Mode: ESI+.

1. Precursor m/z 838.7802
537.486:13[C34H65O4+] 551.503:29[C35H67O4+] 565.518:66[C36H69O4+] 579.534:10[C37H71O4+] 838.783:100[precursor]
Call: [M+NH4]+ of TG 49:0, C52H100O6 (rule-based lipid annotation). Only the total of carbons and double bonds is known. It comes off at 10.8 min.

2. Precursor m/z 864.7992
551.502:3[C35H67O4+] 563.502:9[C36H67O4+] 565.518:38[C36H69O4+] 577.518:33[C37H69O4+] 579.532:4[C37H71O4+] 591.533:42[C38H71O4+] 605.549:4[C39H73O4+] 864.798:100[precursor]
Call: triacylglycerol; TG 51:1; C54H102O6; [M+NH4]+. It comes off at 10.8 min.

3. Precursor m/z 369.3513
81.071:4[C6H9+] 83.087:2[C6H11+] 93.071:2[C7H9+] 95.086:5[C7H11+] 105.070:2[C8H9+] 107.086:2[C8H11+] 109.101:5[C8H13+] 119.086:4[C9H11+] 121.101:4[C9H13+] 123.117:3[C9H15+] 133.101:5[C10H13+] 135.117:11[C10H15+] 147.117:16[C11H15+] 149.132:6[C11H17+] 159.116:2 161.132:20[C12H17+] 163.148:3[C12H19+] 175.148:8[C13H19+ (loss of C14H26)] 187.148:2[C14H19+ (loss of C13H26)] 189.163:4[C14H21+ (loss of C13H24)] 193.195:2[C14H25+ (loss of C13H20)] 201.164:3[C15H21+ (loss of C12H24)] 203.179:4[C15H23+ (loss of C12H22)] 205.194:2[C15H25+ (loss of C12H20)] 215.179:6[C16H23+ (loss of C11H22)] 217.195:3[C16H25+ (loss of C11H20)] 219.211:3[C16H27+ (loss of C11H18)] 229.195:3[C17H25+ (loss of C10H20)] 233.226:4[C17H29+ (loss of C10H16)] 243.210:6[C18H27+ (loss of C9H18)] 247.241:2[C18H31+ (loss of C9H14)] 257.226:5[C19H29+ (loss of C8H16)] 259.242:5[C19H31+ (loss of C8H14)] 273.257:3[C20H33+ (loss of C7H12)] 287.273:4[C21H35+ (loss of C6H10)] 369.351:100[precursor]
Call: Ion formula C27H45+; adduct and structure open. Likely class: Steroids and steroid derivatives. It comes off at 10.8 min.

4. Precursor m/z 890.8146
577.517:13[C37H69O4+] 589.516:7[C38H69O4+] 591.533:71[C38H71O4+] 593.545:4 603.533:37[C39H71O4+] 605.548:4[C39H73O4+] 617.548:14[C40H73O4+] 890.812:100[precursor]
Call: [M+NH4]+ of TG 53:2, C56H104O6 (rule-based lipid annotation). It comes off at 10.8 min.

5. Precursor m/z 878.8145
551.503:7[C35H67O4+] 577.517:94[C37H69O4+] 579.532:91[C37H71O4+] 605.548:100[C39H73O4+] 861.790:6[C55H105O6+ (loss of NH3)] 875.992:5 878.813:72[precursor]
Call: Level 3: TG 52:1 | C55H104O6 | [M+NH4]+. It comes off at 10.8 min.

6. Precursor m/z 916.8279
264.268:1[C18H34N+] 577.516:2 579.530:2 589.516:2 591.536:2[C38H71O4+] 601.519:3[C39H69O4+] 603.534:17[C39H71O4+] 605.550:3[C39H73O4+] 611.878:4 612.883:5 613.890:2 614.620:2[C42H80NO+] 615.534:4[C40H71O4+] 617.549:31[C40H73O4+] 619.566:6[C40H75O4+] 629.548:4[C41H73O4+] 631.565:1[C41H75O4+] 643.566:1[C42H75O4+] 898.893:12 899.800:3 916.831:100[precursor]
Call: Level 3: TG 55:3 | C58H106O6 | [M+NH4]+. It comes off at 10.9 min.

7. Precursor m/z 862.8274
561.524:6[C37H69O3+] 563.538:78[C37H71O3+] 565.553:30[C37H73O3+] 575.502:9 577.517:15[C37H69O4+] 589.554:77[C39H73O3+] 591.568:11[C39H75O3+] 603.532:6 845.791:16 862.817:100[precursor]
Call: Tentative composition C55H108NO5+. It comes off at 11.1 min.

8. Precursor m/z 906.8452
577.517:4[C37H69O4+] 579.531:2 605.548:55[C39H73O4+] 607.564:28[C39H75O4+] 633.579:8[C41H77O4+] 906.846:100[precursor]
Call: Level 3: TG 54:1 | C57H108O6 | [M+NH4]+. Only the total of carbons and double bonds is known. It comes off at 11.1 min.

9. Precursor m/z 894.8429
579.533:26[C37H71O4+] 593.547:9[C38H73O4+] 607.564:57[C39H75O4+] 621.580:3[C40H77O4+] 894.846:100[precursor]
Call: Lipid: TG 53:0 (C56H108O6, [M+NH4]+). It comes off at 11.2 min.

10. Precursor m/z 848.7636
549.488:22[C35H65O4+] 551.500:21[C35H67O4+] 575.502:44[C37H67O4+] 577.515:12 603.535:4[C39H71O4+] 848.766:100[precursor]
Call: Level 3: TG 50:2 | C53H98O6 | [M+NH4]+. It comes off at 11.3 min.

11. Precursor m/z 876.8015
575.504:3[C37H67O4+] 577.517:44[C37H69O4+] 579.533:5[C37H71O4+] 603.534:28[C39H71O4+] 876.797:100[precursor]
Call: triacylglycerol; TG 52:2; C55H102O6; [M+NH4]+. It comes off at 11.3 min.

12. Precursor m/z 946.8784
369.342:1 369.366:1 547.480:2 549.495:3 561.487:1[C36H65O4+] 575.499:6 577.495:3 577.523:4[C37H69O4+] 589.509:1 591.548:1 603.535:4[C39H71O4+] 603.564:1 605.550:2[C39H73O4+] 645.561:1 645.582:5[C42H77O4+] 646.578:1[C41H76NO4+] 647.596:13[C42H79O4+] 648.559:1[C40H74NO5+] 648.580:1 649.589:15 661.599:2 672.616:1[C40H82NO6+] 673.613:10[C44H81O4+] 675.628:11[C44H83O4+] 677.637:1 687.614:1 689.651:2 703.649:1 715.996:1 929.772:1 929.815:2 946.873:100[precursor]
Call: Lipid: TG 57:2 (C60H112O6, [M+NH4]+). It comes off at 11.3 min.

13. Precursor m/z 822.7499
523.471:18[C33H63O4+] 549.488:41[C35H65O4+] 551.498:16 577.518:19[C37H69O4+] 805.797:4 822.749:100[precursor]
Call: triacylglycerol; TG 48:1; C51H96O6; [M+NH4]+. It comes off at 11.5 min.

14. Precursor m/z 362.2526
76.042:6 95.086:6[C7H11+] 159.115:6 215.177:9 233.189:11[C16H25O+ (loss of C2H11NO5)] 251.202:39[C16H27O2+ (loss of C2H9NO4)] 269.210:8[C16H29O3+ (loss of C2H7NO3)] 280.227:12[C17H30NO2+ (loss of CH6O4)] 308.218:29 326.233:100[C18H32NO4+ (loss of 2 H2O)] 327.246:10 327.293:5 344.243:29[C18H34NO5+ (loss of H2O)] 362.252:59[precursor]
Call: Likely formula C18H35NO6 ([M+H]+, ion C18H36NO6+). Likely class: Carboxylic acids and derivatives. It comes off at 11.6 min.
Ranked candidates for C18H35NO6 [M+H]+: O=C(O)CNC(=O)CCCCCCCC(O)C(O)CCCCCCO (in silico) 19% | other 81%

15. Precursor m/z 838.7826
184.073:2 537.484:13 551.503:26[C35H67O4+] 565.517:51[C36H69O4+] 579.534:7[C37H71O4+] 761.509:5 773.544:3 779.622:3 780.549:2 791.553:6 838.780:100[precursor]
Call: Level 3: TG 49:0 | C52H100O6 | [M+NH4]+. It comes off at 11.7 min.

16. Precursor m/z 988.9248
549.490:1[C35H65O4+] 575.488:2 575.506:3[C37H67O4+] 577.518:3[C37H69O4+] 603.533:20[C39H71O4+] 605.585:1[C40H77O3+] 687.601:2 687.628:7[C45H83O4+] 689.640:26 691.661:9[C45H87O4+] 715.657:7[C47H87O4+] 717.672:2 988.928:100[precursor]
Call: [M+NH4]+ of TG 60:2, C63H118O6 (rule-based lipid annotation). Only the total of carbons and double bonds is known. It comes off at 11.7 min.

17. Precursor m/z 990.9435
549.491:1[C35H65O4+] 577.517:15[C37H69O4+] 579.533:1[C37H71O4+] 603.031:1 605.550:8[C39H73O4+] 689.640:10 691.658:21[C45H87O4+] 717.674:20[C47H89O4+] 719.691:2[C47H91O4+] 990.939:100[precursor]
Call: Level 3: TG 60:1 | C63H120O6 | [M+NH4]+. It comes off at 11.9 min.

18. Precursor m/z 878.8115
577.516:29 578.520:3 579.532:31[C37H71O4+] 604.539:2 605.548:33[C39H73O4+] 878.814:100[precursor]
Call: Level 3: TG 52:1 | C55H104O6 | [M+NH4]+. Only the total of carbons and double bonds is known. It comes off at 12.9 min.

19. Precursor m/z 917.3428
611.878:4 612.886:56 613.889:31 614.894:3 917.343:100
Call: Unassigned. It comes off at 14.3 min.

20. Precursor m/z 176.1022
70.067:66 113.071:32[C5H9N2O+ (loss of CH5NO2)] 114.056:6[C5H8NO2+ (loss of CH6N2O)] 115.085:6 116.071:5[C5H10NO2+ (piece *CCCC(N)C(=O)O)] 118.086:33[C5H12NO2+ (piece *CCCC(N)C(=O)O)] 159.076:100[C6H11N2O3+ (loss of NH3)] 176.103:35[precursor]
Call: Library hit: Citrulline; C6H13N3O3; [M+H]+; NC(=O)NCCCC(N)C(=O)O. Class: Organic acids and derivatives > Carboxylic acids and derivatives. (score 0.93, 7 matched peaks). It comes off at 18.0 min.

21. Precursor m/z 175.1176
60.059:10 70.067:56[C4H8N+ (loss of C2H7N3O2)] 72.084:2 106.905:3 112.081:3 116.072:13[C5H10NO2+ (piece *CCCC(N)C(=O)O)] 130.099:8 133.975:5 158.091:11 175.119:100[precursor]
Call: Putatively Arginine (C6H14N4O2, [M+H]+): N=C(N)NCCCC(N)C(=O)O A positional isomer or stereoisomer could give the same spectrum. Compound class: Carboxylic acids and derivatives. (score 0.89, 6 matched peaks). It comes off at 18.0 min.

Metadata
Source: Homo sapiens
Time: 3 months
Method: positive mode
Treatment: aromatase inhibitor therapy
Clinical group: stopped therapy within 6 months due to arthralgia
Material: serum
Project: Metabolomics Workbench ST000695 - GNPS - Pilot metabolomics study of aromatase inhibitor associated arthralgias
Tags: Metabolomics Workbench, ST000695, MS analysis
